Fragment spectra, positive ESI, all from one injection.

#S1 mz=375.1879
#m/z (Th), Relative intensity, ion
70.0655, 0.24, C4H8N+
72.0811, 0.41, C4H10N+
84.0810, 0.24, C5H10N+
86.0966, 1.00, C5H12N+
127.0507, 0.60, C5H7N2O2+
132.1024, 0.77, C6H14NO2+
173.0562, 0.53, C6H9N2O4+
203.1396, 0.71, C9H19N2O3+ loss of C6H8N2O4
244.0931, 0.36, C9H14N3O5+ loss of C6H13NO2
311.1718, 0.27, C14H23N4O4+ loss of CH2O2 + H2O
Assignment: C15H27N4O7+; most likely C15H26N4O7 as [M+H]+. No structure assigned. RT = 67 s

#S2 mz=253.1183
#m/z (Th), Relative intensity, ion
60.0449, 0.64, C2H6NO+ loss of C10H11NO3
84.0810, 0.26, C5H10N+ loss of C7H7NO4
86.0966, 0.12, C5H12N+ loss of C7H5NO4
120.0812, 0.85, C8H10N+ phenylalanine immonium
140.0348, 0.12, 
148.1125, 0.20, 
166.0866, 1.00, C9H12NO2+ (piece *NC(Cc1ccccc1)C(=O)O)
167.0898, 0.12, 
207.1134, 0.24, C11H15N2O2+ loss of CH2O2
253.1183, 0.21, C12H17N2O4+ precursor
Assignment: Level 2: Ser-phe | C12H16N2O4 | [M+H]+ | NC(CO)C(=O)NC(Cc1ccccc1)C(=O)O. Compound class: Carboxylic acids and derivatives. RT = 50 s

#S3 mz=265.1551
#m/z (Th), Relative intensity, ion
55.0548, 0.05, C4H7+
72.0811, 1.00, C4H10N+ valine immonium
73.0844, 0.04, 
86.0966, 0.03, C5H12N+ loss of C9H9NO3
120.0812, 0.10, C8H10N+ phenylalanine immonium
166.0866, 0.15, C9H12NO2+ (piece *NC(Cc1ccccc1)C(=O)O)
265.1548, 0.03, C14H21N2O3+ precursor
Assignment: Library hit: Valylphenylalanine; C14H20N2O3; [M+H]+; CC(C)C(N)C(=O)NC(Cc1ccccc1)C(=O)O. Compound class: Organic acids and derivatives / Carboxylic acids and derivatives. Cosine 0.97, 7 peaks. RT = 102 s

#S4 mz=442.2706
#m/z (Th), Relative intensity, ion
70.0655, 0.08, C4H8N+
72.0812, 0.54, C4H10N+
86.0966, 0.19, C5H12N+
107.0494, 0.16, C7H7O+
205.1342, 0.17, C12H17N2O+
206.1182, 1.00, C12H16NO2+
207.1217, 0.13, 
220.1336, 0.08, C13H18NO2+
277.1915, 0.07, C16H25N2O2+ loss of C9H11NO2
442.2707, 0.47, C25H36N3O4+ precursor
Assignment: C25H36N3O4+; most likely C25H35N3O4 as [M+H]+. No structure assigned. Class: Phenols. RT = 136 s.
Chance of each structure for C25H35N3O4 [M+H]+: NCCCCN(CCCNC(=O)CCc1ccc(O)cc1)C(=O)CCc1ccc(O)cc1 (in silico), p=0.17; O=C(CCc1ccc(O)cc1)NCCCCNCCCNC(=O)CCc1ccc(O)cc1 (in silico), p=0.03; none of these, p=0.80

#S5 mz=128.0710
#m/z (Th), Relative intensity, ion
55.0548, 0.10, C4H7+ loss of C2H3NO2
82.0653, 1.00, C5H8N+ loss of CH2O2
84.0446, 0.17, C4H6NO+ loss of C2H4O
84.0810, 0.19, C5H10N+ loss of CO2
86.0065, 0.81, 
86.0602, 0.10, C4H8NO+ loss of C2H2O
88.0758, 0.14, 
100.0758, 0.10, C5H10NO+ loss of CO
111.9686, 0.26, 
128.0710, 0.62, C6H10NO2+ precursor
Assignment: The ion is C6H10NO2+. RT = 169 s.
Chance of each structure for C6H11NO3 [M+H-H2O]+: Allysine, NC(CCCC=O)C(=O)O, p=0.07; 5-oxo-norleucine, CC(=O)CCC(N)C(=O)O, p=0.04; 4-amino-5-oxohexanoic acid, CC(=O)C(N)CCC(=O)O, p=0.04; none of these, p=0.85

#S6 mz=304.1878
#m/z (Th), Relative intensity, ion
72.0811, 0.38, C4H10N+
74.0604, 0.36, C3H8NO+
84.0810, 0.21, C5H10N+
86.0966, 0.55, C5H12N+
100.0758, 0.52, C5H10NO+
129.1027, 0.29, C6H13N2O+ loss of C7H13NO4
132.1024, 0.27, C6H14NO2+ loss of C7H12N2O3
145.0976, 1.00, C6H13N2O2+ loss of C7H13NO3
150.0587, 0.19, 
173.0926, 0.63, C7H13N2O3+ loss of C6H13NO2
Assignment: C13H26N3O5+; most likely C13H25N3O5 as [M+H]+. No structure assigned. RT = 63 s.
Chance of each structure for C13H25N3O5 [M+H]+: Thr-Ala-Ile, CCC(C)C(NC(=O)C(C)NC(=O)C(N)C(C)O)C(=O)O, p=0.09; Thr-Ala-Leu, CC(C)CC(NC(=O)C(C)NC(=O)C(N)C(C)O)C(=O)O, p=0.05; Ala-Thr-Ile, CCC(C)C(NC(=O)C(NC(=O)C(C)N)C(C)O)C(=O)O, p=0.03; none of these, p=0.83

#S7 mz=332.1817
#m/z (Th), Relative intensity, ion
72.0811, 0.83, C4H10N+
84.0810, 0.25, C5H10N+
86.0966, 0.68, C5H12N+
102.0552, 0.67, C4H8NO2+
130.0868, 0.44, C6H12NO2+
132.1024, 0.32, C6H14NO2+
155.0818, 0.43, C7H11N2O2+ loss of C7H15NO4
173.0925, 1.00, C7H13N2O3+ loss of C7H13NO3
175.1082, 0.25, C7H15N2O3+ loss of C7H11NO3
201.0878, 0.55, C8H13N2O4+ loss of C6H13NO2
Assignment: C14H26N3O6+; most likely C14H25N3O6 as [M+H]+. No structure assigned. RT = 72 s

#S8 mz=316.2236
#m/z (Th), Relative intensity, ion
70.0655, 0.02, 
72.0811, 0.02, 
86.0966, 0.89, C5H12N+
87.0999, 0.05, 
120.0812, 0.02, 
132.1024, 0.05, C6H14NO2+ loss of C9H16N2O2
157.1338, 1.00, C8H17N2O+ loss of C7H13NO3
158.1370, 0.09, 
185.1291, 0.27, C9H17N2O2+ loss of C6H13NO2
186.1325, 0.03, 
Assignment: C15H30N3O4+; most likely C15H29N3O4 as [M+H]+. No structure assigned. RT = 129 s.
Chance of each structure for C15H29N3O4 [M+H]+: Ala-Ile-Ile, CCC(C)C(NC(=O)C(NC(=O)C(C)N)C(C)CC)C(=O)O, p=0.08; Ala-Ile-Leu, CCC(C)C(NC(=O)C(C)N)C(=O)NC(CC(C)C)C(=O)O, p=0.06; Ala-Leu-Ile, CCC(C)C(NC(=O)C(CC(C)C)NC(=O)C(C)N)C(=O)O, p=0.05; Ala-Leu-Leu, CC(C)CC(NC(=O)C(CC(C)C)NC(=O)C(C)N)C(=O)O, p=0.03; none of these, p=0.78

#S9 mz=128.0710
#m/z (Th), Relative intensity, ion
55.0548, 0.12, C4H7+ loss of C2H3NO2
70.0655, 0.12, C4H8N+ loss of C2H2O2
82.0654, 1.00, C5H8N+ loss of CH2O2
84.0446, 0.24, C4H6NO+ loss of C2H4O
84.0810, 0.23, C5H10N+ loss of CO2
86.0065, 0.58, 
86.0602, 0.11, C4H8NO+ loss of C2H2O
100.0758, 0.10, C5H10NO+ loss of CO
111.9686, 0.20, 
128.0711, 0.60, C6H10NO2+ precursor
Assignment: The ion is C6H10NO2+. RT = 133 s.
Chance of each structure for C6H11NO3 [M+H-H2O]+: Allysine, NC(CCCC=O)C(=O)O, p=0.07; 5-oxo-norleucine, CC(=O)CCC(N)C(=O)O, p=0.04; 4-amino-5-oxohexanoic acid, CC(=O)C(N)CCC(=O)O, p=0.04; none of these, p=0.85

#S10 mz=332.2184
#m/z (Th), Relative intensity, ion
70.0655, 0.16, C4H8N+
72.0811, 1.00, C4H10N+
74.0603, 0.34, C3H8NO+
84.0810, 0.21, C5H10N+
86.0966, 0.75, C5H12N+
128.1074, 0.33, C7H14NO+
136.0763, 0.22, C8H10NO+ loss of C7H20N2O4
173.1289, 0.57, C8H17N2O2+ loss of C7H13NO3
201.1242, 0.48, C9H17N2O3+ loss of C6H13NO2
233.1499, 0.35, C10H21N2O4+ loss of C5H9NO
Assignment: C15H30N3O5+; most likely C15H29N3O5 as [M+H]+. No structure assigned. Class: Polypeptides. RT = 117 s.
Chance of each structure for C15H29N3O5 [M+H]+: Val-Thr-Leu, CC(C)CC(NC(=O)C(NC(=O)C(N)C(C)C)C(C)O)C(=O)O, p=0.13; Val-Thr-Ile, CCC(C)C(NC(=O)C(NC(=O)C(N)C(C)C)C(C)O)C(=O)O, p=0.05; none of these, p=0.82

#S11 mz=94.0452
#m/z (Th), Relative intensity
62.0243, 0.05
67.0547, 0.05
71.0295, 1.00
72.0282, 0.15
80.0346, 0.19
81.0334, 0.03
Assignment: No confident match or formula. RT = 88 s

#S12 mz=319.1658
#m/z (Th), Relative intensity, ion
124.0762, 0.05, C7H10NO+ loss of C10H13NO3
148.0762, 0.97, C9H10NO+ loss of C8H13NO3
149.0795, 0.08, 
166.0867, 1.00, C9H12NO2+ loss of C8H11NO2
167.0900, 0.10, 
194.0822, 0.53, C10H12NO3+ loss of C7H11NO
195.0854, 0.06, 
273.1603, 0.27, C16H21N2O2+ loss of CH2O2
274.1638, 0.05, 
301.1553, 0.14, C17H21N2O3+ loss of H2O
Assignment: C17H23N2O4+; most likely C17H22N2O4 as [M+H]+. No structure assigned. RT = 177 s

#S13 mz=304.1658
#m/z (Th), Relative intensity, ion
70.0655, 0.13, C4H8N+
72.0811, 1.00, C4H10N+ valine immonium
84.0810, 0.16, C5H10N+
86.0966, 0.26, C5H12N+
120.0812, 0.12, C8H10N+ loss of C8H12N2O3
144.1388, 0.34, 
188.0713, 0.90, C11H10NO2+ (piece *C(Cc1c[nH]c2ccccc12)C(=O)O)
189.0747, 0.12, 
205.0978, 0.61, C11H13N2O2+ (piece *NC(Cc1c[nH]c2ccccc12)C(=O)O)
304.1660, 0.15, C16H22N3O3+ precursor
Assignment: Neutral formula C16H21N3O3 ([M+H]+); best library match Val-trp, SMILES CC(C)C(N)C(=O)NC(Cc1c[nH]c2ccccc12)C(=O)O. (Organic acids and derivatives / Carboxylic acids and derivatives). RT = 119 s

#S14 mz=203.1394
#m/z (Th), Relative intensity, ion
75.0556, 0.18, C2H7N2O+ loss of C7H12O2
84.0446, 0.18, C4H6NO+ loss of C5H13NO2
86.0966, 1.00, C5H12N+ loss of C4H7NO3
126.0555, 0.30, C6H8NO2+ loss of C3H11NO
134.0970, 0.36, 
143.1184, 0.79, C7H15N2O+ loss of C2H4O2
146.0606, 0.20, 
146.1180, 0.37, C7H16NO2+ loss of C2H3NO
162.0552, 0.99, 
188.0713, 0.34, 
Assignment: C9H19N2O3+; most likely C9H18N2O3 as [M+H]+. No structure assigned. Class: Carboxylic acids and derivatives. RT = 98 s.
Chance of each structure for C9H18N2O3 [M+H]+: methyl (2S)-2-[(2-aminoacetyl)amino]-4-methylpentanoate, COC(=O)C(CC(C)C)NC(=O)CN, p=0.13; methyl (2S,3S)-2-[(2-aminoacetyl)amino]-3-methylpentanoate, CCC(C)C(NC(=O)CN)C(=O)OC, p=0.06; none of these, p=0.81

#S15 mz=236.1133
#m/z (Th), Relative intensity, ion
70.0655, 0.18, 
72.0811, 0.13, 
84.0810, 0.24, 
86.0966, 0.48, 
120.0812, 0.70, 
159.0654, 1.00, C7H11O4+ loss of C2H7NO2
166.0866, 0.79, 
172.9528, 0.14, 
192.0662, 0.80, 
192.1025, 0.26, 
Assignment: The ion is C9H18NO6+. RT = 58 s

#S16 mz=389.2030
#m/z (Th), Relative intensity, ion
70.0655, 0.29, C4H8N+
72.0811, 0.46, C4H10N+
84.0446, 0.33, C4H6NO+
84.0810, 0.38, C5H10N+
86.0966, 1.00, C5H12N+
102.0552, 0.21, C4H8NO2+
132.1024, 0.49, C6H14NO2+
159.0766, 0.25, C6H11N2O3+
187.0719, 0.37, C7H11N2O4+
203.1396, 0.25, C9H19N2O3+ loss of C7H10N2O4
Assignment: C16H29N4O7+; most likely C16H28N4O7 as [M+H]+. No structure assigned. RT = 79 s.
Chance of each structure for C16H28N4O7 [M+H]+: Gln-Glu-Ile, CCC(C)C(NC(=O)C(CCC(=O)O)NC(=O)C(N)CCC(N)=O)C(=O)O, p=0.06; Glu-Gln-Ile, CCC(C)C(NC(=O)C(CCC(N)=O)NC(=O)C(N)CCC(=O)O)C(=O)O, p=0.04; none of these, p=0.90

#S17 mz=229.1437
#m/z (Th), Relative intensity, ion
81.0701, 0.24, C6H9+ loss of C6H12O4
105.0702, 0.20, C8H9+ loss of C4H12O4
119.0860, 0.15, C9H11+ loss of C3H10O4
121.1016, 0.15, 
123.1172, 0.25, C9H15+ loss of C3H6O4
147.1173, 1.00, C11H15+ loss of CH6O4
157.1015, 0.18, C12H13+ loss of H8O4
165.1278, 0.45, C11H17O+ loss of CH2O2 + H2O
175.1122, 0.22, C12H15O+ loss of 3 H2O
229.1438, 0.88, C12H21O4+ precursor
Assignment: [M+H]+ of C12H20O4. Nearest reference: FA 12:2;O2; the fit is partial. Compound class: fatty acid. RT = 169 s

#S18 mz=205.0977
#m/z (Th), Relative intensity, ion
118.0655, 0.08, C8H8N+ loss of C3H5NO2
129.0551, 0.02, 
132.0813, 0.05, C9H10N+ loss of C2H3NO2
144.0813, 0.12, C10H10N+ loss of CH3NO2
146.0605, 0.81, C9H8NO+ loss of C2H5NO
147.0638, 0.08, 
159.0919, 0.08, C10H11N2+ loss of CH2O2
170.0604, 0.04, C11H8NO+ loss of H2O + NH3
188.0712, 1.00, C11H10NO2+ loss of NH3
189.0746, 0.14, 
Assignment: Putatively Tryptophan (C11H12N2O2, [M+H]+): NC(Cc1c[nH]c2ccccc12)C(=O)O Alternative with the same formula: O=C(O)CNCc1c[nH]c2ccccc12. Compound class: Indoles and derivatives. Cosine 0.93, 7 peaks. RT = 71 s

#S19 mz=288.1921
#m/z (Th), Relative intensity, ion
70.0655, 0.13, C4H8N+
72.0811, 0.97, C4H10N+
84.0810, 0.26, C5H10N+
86.0966, 0.44, C5H12N+
120.0812, 0.14, C8H10N+ loss of C5H16N2O4
129.1027, 0.13, C6H13N2O+ loss of C7H13NO3
130.0868, 0.16, C6H12NO2+ loss of C7H14N2O2
143.1184, 1.00, C7H15N2O+ loss of C6H11NO3
159.0767, 0.13, C6H11N2O3+ loss of C7H15NO
171.1131, 0.32, C8H15N2O2+ loss of C5H11NO2
Assignment: C13H26N3O4+; most likely C13H25N3O4 as [M+H]+. No structure assigned. RT = 58 s.
Chance of each structure for C13H25N3O4 [M+H]+: Ala-Val-Val, CC(N)C(=O)NC(C(=O)NC(C(=O)O)C(C)C)C(C)C, p=0.35; Val-Ala-Val, CC(NC(=O)C(N)C(C)C)C(=O)NC(C(=O)O)C(C)C, p=0.04; none of these, p=0.61

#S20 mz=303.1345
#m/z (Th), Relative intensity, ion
72.0812, 1.00, C4H10N+
84.0810, 0.21, C5H10N+
86.0966, 0.71, C5H12N+
120.0812, 0.42, C8H10N+ loss of C8H9NO4
132.1024, 0.21, C6H14NO2+ loss of C10H5NO2
143.1184, 0.45, 
171.1131, 0.34, C8H15N2O2+ loss of C8H4O2
195.0926, 0.23, C13H11N2+ loss of C3H8O4
285.1236, 0.30, C16H17N2O3+ loss of H2O
303.1343, 0.35, C16H19N2O4+ precursor
Assignment: Ion formula probably C16H19N2O4+. RT = 111 s

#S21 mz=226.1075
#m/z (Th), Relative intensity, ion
84.0810, 0.12, C5H10N+ loss of C6H6O4
86.0966, 0.16, C5H12N+ loss of C6H4O4
149.0601, 0.39, C9H9O2+ loss of C2H7NO2
161.9696, 0.11, 
163.0756, 0.30, C10H11O2+ loss of CH5NO2
163.9404, 0.11, 
180.1024, 0.78, C10H14NO2+ loss of CH2O2
181.1452, 0.51, 
191.0709, 0.15, C11H11O3+ loss of H2O + NH3
226.1078, 1.00, C11H16NO4+ precursor
Assignment: The ion is C11H16NO4+. RT = 78 s

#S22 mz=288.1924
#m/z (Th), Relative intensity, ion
72.0812, 0.56, C4H10N+
84.0810, 0.07, C5H10N+
86.0966, 0.41, C5H12N+
120.0813, 0.10, C8H10N+ loss of C5H16N2O4
129.1027, 1.00, C6H13N2O+ loss of C7H13NO3
130.1232, 0.19, C7H16NO+ loss of C6H10N2O3
132.1024, 0.18, C6H14NO2+ loss of C7H12N2O2
143.1184, 0.08, C7H15N2O+ loss of C6H11NO3
157.0974, 0.25, C7H13N2O2+ loss of C6H13NO2
288.1921, 0.10, C13H26N3O4+ precursor
Assignment: C13H26N3O4+; most likely C13H25N3O4 as [M+H]+. No structure assigned. Class: Carboxylic acids and derivatives. RT = 109 s.
Chance of each structure for C13H25N3O4 [M+H]+: Gly-Val-Leu, CC(C)CC(NC(=O)C(NC(=O)CN)C(C)C)C(=O)O, p=0.32; Gly-Val-Ile, CCC(C)C(NC(=O)C(NC(=O)CN)C(C)C)C(=O)O, p=0.07; none of these, p=0.61

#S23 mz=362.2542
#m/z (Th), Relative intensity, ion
81.0701, 0.76, C6H9+
93.0700, 0.44, C7H9+
95.0857, 0.43, C7H11+
107.0858, 0.51, C8H11+
109.1015, 0.45, C8H13+
137.0967, 0.85, C9H13O+
173.1177, 0.54, C9H17O3+ loss of C9H19NO3
273.1852, 0.53, C18H25O2+ loss of H11NO4
291.1958, 1.00, C18H27O3+ loss of H9NO3
309.2063, 0.54, C18H29O4+ loss of 2 H2O + NH3
Assignment: The ion is C18H36NO6+. RT = 171 s

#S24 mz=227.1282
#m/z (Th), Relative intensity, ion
67.0547, 0.24, C5H7+ loss of C7H12O4
83.0494, 0.31, C5H7O+ loss of C7H12O3
111.0444, 1.00, C6H7O2+ loss of C6H12O2
111.0808, 0.24, C7H11O+ loss of C5H8O3
135.1174, 0.30, C10H15+ loss of C2H4O4
153.1279, 0.58, C10H17O+ loss of C2H2O3
163.1120, 0.71, C11H15O+ loss of CH2O2 + H2O
181.1229, 0.71, C11H17O2+ loss of CH2O2
191.1075, 0.40, C12H15O2+ loss of 2 H2O
227.1283, 0.22, C12H19O4+ precursor
Assignment: The ion is C12H19O4+. Possibly formed in the source. RT = 178 s

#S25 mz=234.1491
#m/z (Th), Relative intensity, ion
173.0841, 0.04, 
186.0920, 0.03, 
188.1077, 0.08, C12H14NO+ loss of C2H6O
201.1156, 0.79, C13H15NO+•
202.1190, 0.12, 
216.1386, 1.00, C14H18NO+ loss of H2O
217.1420, 0.17, 
234.1492, 0.06, C14H20NO2+ precursor
Assignment: The ion is C14H20NO2+. Class: Indoles and derivatives. RT = 153 s

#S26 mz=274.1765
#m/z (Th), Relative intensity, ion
70.0655, 0.16, C4H8N+
72.0811, 0.63, C4H10N+
84.0810, 0.22, C5H10N+ loss of C7H14N2O4
86.0966, 0.53, C5H12N+ loss of C7H12N2O4
115.0870, 0.28, C5H11N2O+ loss of C7H13NO3
129.1027, 1.00, C6H13N2O+ loss of C6H11NO3
132.1025, 0.23, C6H14NO2+ loss of C6H10N2O2
143.0820, 0.18, C6H11N2O2+ loss of C6H13NO2
157.0433, 0.20, 
157.0974, 0.22, C7H13N2O2+ loss of C5H11NO2
Assignment: C12H24N3O4+; most likely C12H23N3O4 as [M+H]+. No structure assigned. RT = 53 s.
Chance of each structure for C12H23N3O4 [M+H]+: Gly-Val-Val, CC(C)C(NC(=O)C(NC(=O)CN)C(C)C)C(=O)O, p=0.06; Ala-Ala-Ile, CCC(C)C(NC(=O)C(C)NC(=O)C(C)N)C(=O)O, p=0.04; none of these, p=0.90

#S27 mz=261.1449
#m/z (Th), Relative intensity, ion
84.0446, 0.25, C4H6NO+ loss of C7H15NO4
84.0810, 0.05, 
86.0966, 1.00, C5H12N+ loss of C6H9NO5
87.0999, 0.05, 
130.0504, 0.11, C5H8NO3+ loss of C6H13NO2
132.1024, 0.49, C6H14NO2+ loss of C5H7NO3
188.0712, 0.05, 
198.1133, 0.11, C10H16NO3+ loss of CH5NO2
244.1182, 0.09, C11H18NO5+ loss of NH3
261.1449, 0.10, C11H21N2O5+ precursor
Assignment: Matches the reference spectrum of gamma-Glutamylleucine. Formula C11H20N2O5, ion [M+H]+, structure CC(C)CC(N=C(O)CCC(N)C(=O)O)C(=O)O. No standard was run, so an isomer is possible. Compound class: Carboxylic acids and derivatives. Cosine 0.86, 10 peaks. RT = 69 s

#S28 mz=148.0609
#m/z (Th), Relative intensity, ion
56.0500, 0.18, C3H6N+ loss of C2H4O4
84.0446, 1.00, C4H6NO+ loss of CH2O2 + H2O
84.0810, 0.63, 
97.0078, 0.10, 
102.0552, 0.37, C4H8NO2+ loss of CH2O2
104.0530, 0.18, 
113.0586, 0.09, 
130.0504, 0.29, C5H8NO3+ loss of H2O
130.0868, 0.21, 
133.0323, 0.13, 
Assignment: glutamic acid, NC(CCC(=O)O)C(=O)O; C5H9NO4, [M+H]+. No standard was run. Class: Carboxylic acids and derivatives. RT = 74 s.
Chance of each structure for C5H9NO4 [M+H]+: glutamic acid, NC(CCC(=O)O)C(=O)O, p=0.96; none of these, p=0.04

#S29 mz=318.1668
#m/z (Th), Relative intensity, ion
72.0812, 0.26, C4H10N+
84.0810, 0.30, C5H10N+
86.0966, 1.00, C5H12N+
102.0552, 0.22, C4H8NO2+
132.1025, 0.49, C6H14NO2+ loss of C7H10N2O4
141.0665, 0.70, C6H9N2O2+ loss of C7H15NO4
159.0767, 0.64, C6H11N2O3+ loss of C7H13NO3
159.0918, 0.30, C10H11N2+ loss of C3H13NO6
173.1289, 0.44, C8H17N2O2+ loss of C5H7NO4
187.0720, 0.44, C7H11N2O4+ loss of C6H13NO2
Assignment: C13H24N3O6+; most likely C13H23N3O6 as [M+H]+. No structure assigned. RT = 54 s

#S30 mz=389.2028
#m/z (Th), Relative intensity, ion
70.0655, 0.24, C4H8N+
72.0812, 0.24, C4H10N+
84.0446, 0.69, C4H6NO+
84.0810, 0.31, C5H10N+
86.0966, 1.00, C5H12N+
102.0552, 0.32, C4H8NO2+
129.0663, 0.75, C5H9N2O2+
132.1025, 0.33, C6H14NO2+
136.0763, 0.21, C8H10NO+
240.0982, 0.59, C10H14N3O4+ loss of C6H15NO3
Assignment: C16H29N4O7+; most likely C16H28N4O7 as [M+H]+. No structure assigned. RT = 55 s.
Chance of each structure for C16H28N4O7 [M+H]+: Gln-Glu-Ile, CCC(C)C(NC(=O)C(CCC(=O)O)NC(=O)C(N)CCC(N)=O)C(=O)O, p=0.06; Glu-Gln-Ile, CCC(C)C(NC(=O)C(CCC(N)=O)NC(=O)C(N)CCC(=O)O)C(=O)O, p=0.04; none of these, p=0.90

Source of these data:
Species: Mus musculus
Instrument: Q-Exactive
Study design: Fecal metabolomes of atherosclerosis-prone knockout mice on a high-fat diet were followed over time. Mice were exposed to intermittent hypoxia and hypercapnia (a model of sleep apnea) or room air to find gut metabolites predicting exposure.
Material: feces
Study: assorted dataset
Keywords: hypoxia atherosclerosis sleep apnea
